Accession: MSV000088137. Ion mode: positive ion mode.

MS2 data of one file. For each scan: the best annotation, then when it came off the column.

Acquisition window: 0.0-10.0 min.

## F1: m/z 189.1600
60.081 | 47% C3H10N+ / 72.081 | 57% C4H10N+ / 73.084 | 6% / 74.060 | 7% C3H8NO+ /
84.081 | 100% C5H10N+ / 100.076 | 47% C5H10NO+ (C4H11NO lost) / 101.079 | 7% / 117.102 | 8% C5H13N2O+ (C4H8O lost) /
129.102 | 9% C6H13N2O+ (C3H8O lost) / 130.087 | 92% C6H12NO2+ (C3H9N lost) / 131.090 | 6% / 171.149 | 15% C9H19N2O+ (H2O lost) /
184.013 | 6% / 189.160 | 46% C9H21N2O2+ (precursor)
## F2: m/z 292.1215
71.086 | 14% C5H11+ / 93.070 | 12% C7H9+ / 99.044 | 17% C5H7O2+ / 99.080 | 22% C6H11O+ /
107.086 | 19% C8H11+ / 122.027 | 100% C3H8NO2S+ / 123.081 | 12% C8H11O+ / 135.081 | 20% C9H11O+ /
153.091 | 35% C9H13O2+ / 171.102 | 35% C9H15O3+ / 203.074 | 44% C9H15O3S+ (C3H7NO2 lost) / 239.128 | 11% /
274.111 | 25% C12H20NO4S+ (H2O lost) / 292.123 | 24% C12H22NO5S+ (precursor)
## F3: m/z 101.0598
55.055 | 100% C4H7+ (CH2O2 lost) / 56.050 | 2% / 56.058 | 5% / 56.965 | 3% /
59.050 | 27% C3H7O+ (C2H2O lost) / 79.018 | 2% / 83.049 | 12% C5H7O+ (H2O lost) / 101.060 | 36% C5H9O2+ (precursor)
## F4: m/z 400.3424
60.081 | 9% C3H10N+ / 81.070 | 2% / 85.029 | 100% C4H5O2+ / 86.032 | 3% /
95.086 | 4% C7H11+ / 101.060 | 3% / 107.086 | 3% / 128.954 | 13% /
139.075 | 3% / 193.883 | 2% / 218.938 | 3% / 341.268 | 3% /
364.280 | 2% / 400.343 | 23% C23H46NO4+ (precursor)
## F5: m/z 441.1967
59.050 | 10% C3H7O+ / 85.028 | 54% C4H5O2+ / 87.044 | 5% C4H7O2+ / 97.028 | 85% C5H5O2+ /
99.044 | 6% C5H7O2+ / 101.060 | 6% C5H9O2+ / 113.060 | 18% C6H9O2+ / 117.055 | 6% C5H9O3+ /
127.039 | 10% C6H7O3+ / 143.070 | 100% C7H11O3+ / 144.074 | 7% / 173.081 | 5% C8H13O4+ /
185.081 | 13% C9H13O4+ / 203.092 | 18% C9H15O5+
## F6: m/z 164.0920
55.055 | 14% C4H7+ / 83.049 | 14% C5H7O+ (CH7NO3 lost) / 101.060 | 92% C5H9O2+ (CH5NO2 lost) / 102.063 | 4% /
111.044 | 99% C6H7O2+ (2 H2O + NH3 lost) / 112.048 | 7% / 120.081 | 18% / 129.055 | 100% C6H9O3+ (H2O + NH3 lost) /
130.058 | 7% / 140.982 | 4% / 141.979 | 3% / 146.060 | 3% /
147.065 | 55% C6H11O4+ (NH3 lost) / 148.069 | 4%
## F7: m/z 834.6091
213.164 | 4% C16H21+ / 241.196 | 3% / 245.154 | 3% / 319.241 | 4% C24H31+ /
337.253 | 5% C24H33O+ / 338.257 | 3% / 355.241 | 4% / 355.263 | 100% C24H35O2+ /
356.266 | 21% / 357.270 | 3% / 373.251 | 3% / 373.274 | 53% C24H37O3+ /
374.277 | 15% / 426.322 | 13% C24H44NO5+
## F8: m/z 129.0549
55.055 | 100% C4H7+ (C2H2O3 lost) / 56.058 | 6% / 59.050 | 21% C3H7O+ (C3H2O2 lost) / 82.065 | 2% /
83.049 | 47% C5H7O+ (CH2O2 lost) / 84.044 | 22% / 84.081 | 6% / 87.004 | 7% /
97.008 | 6% / 101.060 | 39% C5H9O2+ (CO lost) / 102.063 | 2% / 111.044 | 11% C6H7O2+ (H2O lost) /
113.964 | 4% / 129.055 | 5% C6H9O3+ (precursor)
## F9: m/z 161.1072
80.945 | 8% / 84.960 | 11% / 113.964 | 4% / 114.956 | 4% /
114.964 | 5% / 116.966 | 10% / 117.980 | 4% / 132.970 | 7% /
137.987 | 7% / 138.035 | 4% / 138.986 | 8% / 139.982 | 50% /
144.081 | 100% C10H10N+ (NH3 lost) / 145.084 | 12%
## F10: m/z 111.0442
55.018 | 7% C3H3O+ (C3H4O lost) / 55.055 | 94% C4H7+ (C2O2 lost) / 56.058 | 5% / 67.055 | 4% /
70.942 | 5% / 77.999 | 7% / 83.049 | 100% C5H7O+ (CO lost) / 84.053 | 5% /
87.004 | 50% / 88.004 | 5% / 89.002 | 3% / 96.009 | 3% /
105.003 | 3% / 111.044 | 8% C6H7O2+ (precursor)
## F11: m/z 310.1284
70.065 | 10% C4H8N+ / 79.935 | 6% / 86.097 | 7% C5H12N+ / 95.049 | 8% C6H7O+ /
101.060 | 8% C5H9O2+ / 120.081 | 7% C8H10N+ / 129.103 | 8% / 136.076 | 100% C8H10NO+ /
137.080 | 11% / 165.055 | 13% C9H9O3+ / 182.082 | 11% C9H12NO3+ / 187.165 | 7% /
246.112 | 13% C14H16NO3+ (CH2O2 + H2O lost) / 264.123 | 22% C14H18NO4+ (CH2O2 lost)
## F12: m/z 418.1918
59.050 | 5% / 85.028 | 43% C4H5O2+ / 97.028 | 79% C5H5O2+ / 98.032 | 4% /
113.060 | 10% C6H9O2+ / 117.055 | 5% / 127.039 | 10% C6H7O3+ / 127.076 | 4% C7H11O2+ /
143.070 | 100% C7H11O3+ / 144.074 | 9% / 145.050 | 6% C6H9O4+ / 185.081 | 10% C9H13O4+ /
203.092 | 22% C9H15O5+ / 221.102 | 5% C9H17O6+
## F13: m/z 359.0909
70.065 | 15% C4H8N+ / 72.081 | 5% C4H10N+ / 84.081 | 16% C5H10N+ / 85.029 | 4% /
86.097 | 8% C5H12N+ / 116.071 | 100% C5H10NO2+ / 117.074 | 5% / 129.102 | 22% C6H13N2O+ /
136.076 | 9% C8H10NO+ / 175.800 | 4% / 185.165 | 8% / 202.083 | 4% /
216.032 | 5% C8H10NO4S+ / 359.090 | 8% C14H19N2O7S+ (precursor)
## F14: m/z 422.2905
125.096 | 15% C8H13O+ / 189.113 | 13% C9H17O4+ / 227.143 | 13% C16H19O+ / 243.138 | 34% /
323.238 | 19% C23H31O+ (CH9NO4 lost) / 333.221 | 12% C24H29O+ (H11NO4 lost) / 351.232 | 38% C24H31O2+ (H9NO3 lost) / 353.247 | 28% /
369.243 | 100% C24H33O3+ (2 H2O + NH3 lost) / 370.246 | 28% / 371.258 | 14% / 387.254 | 31% C24H35O4+ (H2O + NH3 lost) /
388.255 | 14% / 422.292 | 18% C24H40NO5+ (precursor)
## F15: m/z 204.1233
81.070 | 36% C6H9+ / 95.086 | 9% / 97.065 | 5% / 99.080 | 16% /
109.065 | 49% / 123.081 | 15% / 127.076 | 28% C7H11O2+ (C2H7NO2 lost) / 141.091 | 100% C8H13O2+ (CH5NO2 lost) /
142.094 | 9% / 151.076 | 10% C9H11O2+ (2 H2O + NH3 lost) / 160.040 | 7% / 169.086 | 86% C9H13O3+ (H2O + NH3 lost) /
170.089 | 11% / 187.097 | 41% C9H15O4+ (NH3 lost)
## F16: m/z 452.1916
85.029 | 8% C4H5O2+ / 89.060 | 3% / 97.028 | 3% / 213.091 | 36% C14H13O2+ /
214.094 | 6% / 255.101 | 100% C16H15O3+ / 256.105 | 19%
## F17: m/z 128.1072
55.055 | 7% C4H7+ (C3H7NO lost) / 70.065 | 79% C4H8N+ (C3H6O lost) / 72.081 | 7% C4H10N+ (C3H4O lost) / 82.065 | 28% C5H8N+ (C2H6O lost) /
84.044 | 100% C4H6NO+ (C3H8 lost) / 84.081 | 47% C5H10N+ (C2H4O lost) / 86.060 | 10% C4H8NO+ (C3H6 lost) / 86.993 | 10% /
97.008 | 9% / 100.024 | 21% / 100.076 | 8% C5H10NO+ (C2H4 lost) / 105.003 | 15% /
112.087 | 15% / 128.107 | 30% C7H14NO+ (precursor)

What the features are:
F1 (189.1600): Ion formula C9H21N2O2+; adduct and structure open. Eluted at 0.24 min.
F2 (292.1215): Likely formula C12H21NO5S ([M+H]+, ion C12H22NO5S+). Eluted at 2.79 min.
F3 (101.0598): Ion formula C5H9O2+; adduct and structure open. Possibly formed in the source. Eluted at 0.85 min.
F4 (400.3424): Level 3: CAR 16:0 | C23H45NO4 | [M+H]+. Eluted at 5.37 min.
F5 (441.1967): Ion formula C18H33O12+; adduct and structure open. Eluted at 0.45 min.
F6 (164.0920): Ion formula C6H14NO4+; adduct and structure open. Eluted at 0.86 min.
F7 (834.6091): Ion formula C48H84NO10+; adduct and structure open. Eluted at 4.32 min.
F8 (129.0549): Ion formula C6H9O3+; adduct and structure open. Possibly formed in the source. Eluted at 0.82 min.
F9 (161.1072): Likely formula C10H12N2 ([M+H]+, ion C10H13N2+). Eluted at 1.32 min.
Chance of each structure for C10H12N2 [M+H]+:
- Tryptamine, NCCc1c[nH]c2ccccc12 37%
- 1-(1H-indol-3-yl)ethanamine, CC(N)c1c[nH]c2ccccc12 3%
- other 60%
F10 (111.0442): Ion formula C6H7O2+; adduct and structure open. Possibly formed in the source. Eluted at 0.82 min.
F11 (310.1284): Likely formula C15H19NO6 ([M+H]+, ion C15H20NO6+). Class: Carboxylic acids and derivatives. Eluted at 2.35 min.
Chance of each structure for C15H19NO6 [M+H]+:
- O=C(O)CCCCC(=O)NC(Cc1ccc(O)cc1)C(=O)O (in silico) 17%
- CC(CCC(=O)O)C(=O)NC(Cc1ccc(O)cc1)C(=O)O 4%
- CC(CC(=O)O)CC(=O)NC(Cc1ccc(O)cc1)C(=O)O (in silico) 4%
- other 75%
F12 (418.1918): Level 3: related to the [M+NH4]+ ion of Palatinose, OCC1OC(OCC2OC(O)(CO)C(O)C2O)C(O)C(O)C1O, with +C3H6O (+58.0419 Da). Ion C15H32NO12+, neutral C15H28O12. Treat the relationship as a lead only. Eluted at 0.30 min.
F13 (359.0909): Likely formula C14H18N2O7S ([M+H]+, ion C14H19N2O7S+). Eluted at 0.70 min.
Chance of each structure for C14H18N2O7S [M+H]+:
- NC(Cc1ccc(OS(=O)(=O)O)cc1)C(=O)N1CCCC1C(=O)O (in silico) 21%
- other 79%
F14 (422.2905): Likely formula C24H36O5 ([M+NH4]+, ion C24H40NO5+). Class: Steroids and steroid derivatives. Eluted at 4.11 min.
Chance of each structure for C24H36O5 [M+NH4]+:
- 3a-7,12-diketo-cholanic-acid, CC(CCC(=O)O)C1CCC2C3C(=O)CC4CC(O)CCC4(C)C3CC(=O)C12C 15%
- 3alpha,12alpha-Dihydroxy-6-oxo-5beta-chol-7-en-24-oic Acid, CC(CCC(=O)O)C1CCC2C3=CC(=O)C4CC(O)CCC4(C)C3CC(O)C21C 6%
- 6,7-diketolithocholic acid, CC(CCC(=O)O)C1CCC2C3C(=O)C(=O)C4CC(O)CCC4(C)C3CCC12C 5%
- other 74%
F15 (204.1233): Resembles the [M+NH4]+ spectrum of gamma-Octanolactone (CCCCC1CCC(=O)O1, m/z 160.1332); the precursor differs by +CO2. That gives C9H14O4 ([M+NH4]+). The scaffold is a hypothesis. Eluted at 0.83 min.
F16 (452.1916): Ion formula C22H30NO9+; adduct and structure open. Another ion of the same compound would help confirm this. Eluted at 3.21 min.
F17 (128.1072): Ion formula C7H14NO+; adduct and structure open. Eluted at 0.32 min.
